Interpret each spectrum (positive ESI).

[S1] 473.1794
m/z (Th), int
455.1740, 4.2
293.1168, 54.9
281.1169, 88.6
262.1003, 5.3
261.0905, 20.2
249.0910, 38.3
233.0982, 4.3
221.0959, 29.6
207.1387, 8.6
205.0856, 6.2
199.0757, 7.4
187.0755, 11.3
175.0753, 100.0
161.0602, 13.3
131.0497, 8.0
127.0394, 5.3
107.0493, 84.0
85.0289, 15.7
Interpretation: Ion formula probably C25H29O9+. Observed at 263 s.
Fragment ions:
- 85.0289 = C4H5O2+
- 107.0493 = C7H7O+
- 127.0394 = C6H7O3+
- 131.0497 = C9H7O+
- 161.0602 = C10H9O2+
- 175.0753 = C11H11O2+
- 187.0755 = C12H11O2+
- 199.0757 = C13H11O2+
- 205.0856 = C12H13O3+
- 207.1387 = C13H19O2+
- 221.0959 = C16H13O+
- 249.0910 = C17H13O2+
- 261.0905 = C18H13O2+
- 281.1169 = C18H17O3+ loss of C7H12O6
- 293.1168 = C19H17O3+ loss of C6H12O6

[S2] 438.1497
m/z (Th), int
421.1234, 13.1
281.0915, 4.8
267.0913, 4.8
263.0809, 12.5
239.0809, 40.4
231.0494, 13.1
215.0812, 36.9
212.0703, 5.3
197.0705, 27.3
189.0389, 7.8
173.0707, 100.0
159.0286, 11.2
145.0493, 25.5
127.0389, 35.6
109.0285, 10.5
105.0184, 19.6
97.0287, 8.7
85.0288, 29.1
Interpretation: Ion C19H24N3O9+, likely [M+NH4]+ of C19H20N2O9; structure open. Observed at 263 s.
Candidates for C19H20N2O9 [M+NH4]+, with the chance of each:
- 18% N#CCc1c[nH]c2cccc(OC3OC(COC(=O)CC(=O)O)C(O)C(O)C3O)c12 (in silico)
- 82% none of these
Fragment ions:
- 85.0288 = C4H5O2+
- 97.0287 = C5H5O2+
- 105.0184 = C3H5O4+
- 109.0285 = C6H5O2+
- 127.0389 = C6H7O3+
- 145.0493 = C6H9O4+
- 159.0286 = C6H7O5+
- 173.0707 = C10H9N2O+
- 189.0389 = C7H9O6+
- 197.0705 = C12H9N2O+
- 212.0703 = C13H10NO2+
- 215.0812 = C12H11N2O2+
- 231.0494 = C9H11O7+
- 239.0809 = C14H11N2O2+ loss of C5H13NO7
- 263.0809 = C16H11N2O2+ loss of C3H13NO7
- 281.0915 = C16H13N2O3+ loss of C3H11NO6
- 421.1234 = C19H21N2O9+ loss of NH3

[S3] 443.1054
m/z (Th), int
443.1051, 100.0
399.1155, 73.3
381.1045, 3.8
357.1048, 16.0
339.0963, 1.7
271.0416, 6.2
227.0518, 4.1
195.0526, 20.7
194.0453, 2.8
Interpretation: Ion C19H20N2NaO9+, likely [M+Na]+ of C19H20N2O9; structure open. This ion alone may not settle the call. Observed at 264 s.
Fragment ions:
- 195.0526 = C10H8N2NaO+
- 271.0416 = C9H12NaO8+ loss of C10H8N2O
- 357.1048 = C16H18N2NaO6+ loss of C3H2O3
- 381.1045 = C18H18N2NaO6+ loss of CH2O3
- 399.1155 = C18H20N2NaO7+ loss of CO2
- 443.1051 = C19H20N2NaO9+ (precursor)

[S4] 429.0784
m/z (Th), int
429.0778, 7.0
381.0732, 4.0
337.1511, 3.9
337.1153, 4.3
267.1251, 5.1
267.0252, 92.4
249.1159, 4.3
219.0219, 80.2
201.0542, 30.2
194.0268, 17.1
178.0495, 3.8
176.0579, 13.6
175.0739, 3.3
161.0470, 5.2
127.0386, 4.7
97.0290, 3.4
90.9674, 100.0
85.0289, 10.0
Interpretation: Ion C17H21N2O7S2+, likely [M+H]+ of C17H20N2O7S2; structure open. Observed at 265 s.
Fragment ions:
- 85.0289 = C4H5O2+
- 90.9674 = C2H3S2+
- 127.0386 = C6H7O3+
- 176.0579 = C9H8N2O2+•
- 194.0268 = C9H8NO2S+
- 219.0219 = C10H7N2O2S+
- 267.0252 = C11H11N2O2S2+ loss of C6H10O5
- 429.0778 = C17H21N2O7S2+ (precursor)

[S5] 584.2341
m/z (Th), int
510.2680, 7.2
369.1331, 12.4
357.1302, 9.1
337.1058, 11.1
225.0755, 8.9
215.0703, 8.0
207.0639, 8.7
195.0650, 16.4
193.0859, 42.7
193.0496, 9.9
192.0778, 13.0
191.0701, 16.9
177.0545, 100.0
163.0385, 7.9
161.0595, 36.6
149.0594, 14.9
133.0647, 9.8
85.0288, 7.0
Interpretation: Ion C27H38NO13+, likely [M+NH4]+ of C27H34O13; structure open. Likely class: Benzodioxanes. Observed at 270 s.
Candidates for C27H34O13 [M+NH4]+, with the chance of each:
- 15% COc1cc(C=CCO)cc2c1OC(CO)C(c1cc(OC)c(OC3OC(CO)C(O)C(O)C3O)c(OC)c1)O2 (in silico)
- 85% none of these
Fragment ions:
- 85.0288 = C4H5O2+
- 133.0647 = C9H9O+
- 149.0594 = C9H9O2+
- 161.0595 = C10H9O2+
- 163.0385 = C9H7O3+
- 177.0545 = C10H9O3+
- 191.0701 = C11H11O3+
- 192.0778 = C11H12O3+•
- 193.0496 = C10H9O4+
- 193.0859 = C11H13O3+
- 195.0650 = C10H11O4+
- 207.0639 = C11H11O4+
- 215.0703 = C13H11O3+
- 225.0755 = C11H13O5+

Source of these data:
Source: Capparis spinosa
Mass spectrometer: Orbitrap Fusion
Study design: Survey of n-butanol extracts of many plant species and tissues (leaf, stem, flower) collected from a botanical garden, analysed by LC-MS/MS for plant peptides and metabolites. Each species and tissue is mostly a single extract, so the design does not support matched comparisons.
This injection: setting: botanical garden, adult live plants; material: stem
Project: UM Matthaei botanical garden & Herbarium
